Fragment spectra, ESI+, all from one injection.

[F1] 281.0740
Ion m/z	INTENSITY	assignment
152.032	1000	C5H7NNaO3+ (C5H7NO3 lost)
150.078	460	C8H10N2O+•
152.058	217	C7H8N2O2+•
216.122	156
170.042	107	C5H9NNaO4+ (C5H5NO2 lost)
244.117	57
198.111	55
153.038	49
151.080	47
161.068	44	C7H10N2NaO+ (C3H4O5 lost)
135.031	39
84.081	38
262.127	37
102.091	32
Annotation: Ion formula C10H14N2NaO6+; adduct and structure open. Another ion of the same compound would help confirm this. Retention 0.5 min.

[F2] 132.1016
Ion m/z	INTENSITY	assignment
86.097	1000	C5H12N+ (CH2O2 lost)
84.044	229	C4H6NO+ (C2H8O lost)
69.072	159
87.099	98
73.064	53	C4H9O+ (C2H5NO lost)
Annotation: Likely formula C6H13NO2 ([M+H]+, ion C6H14NO2+). Retention 0.6 min.
Possible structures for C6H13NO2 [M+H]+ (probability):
Isoleucine, CCC(C)C(N)C(=O)O, p=0.27
Leucine, CC(C)CC(N)C(=O)O, p=0.08
Norleucine, CCCCC(N)C(=O)O, p=0.05
other, p=0.60

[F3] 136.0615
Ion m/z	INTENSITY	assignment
119.035	1000	C5H3N4+ (NH3 lost)
136.061	637	C5H6N5+ precursor
92.024	187	C4H2N3+ (CH4N2 lost)
120.036	77
109.051	63	C4H5N4+ (HCN lost)
94.041	35
67.031	22
Annotation: Ion formula C5H6N5+; adduct and structure open. Retention 0.7 min.

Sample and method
Source given for the study: food metagenome
Instrument: maXis
Preparation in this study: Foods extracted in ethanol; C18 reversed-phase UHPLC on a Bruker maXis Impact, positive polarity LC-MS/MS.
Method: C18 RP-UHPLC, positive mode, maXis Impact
Material: food
Dose: 10x dilution
Extract: ethanol
Project: FOOD Project - Plate 1
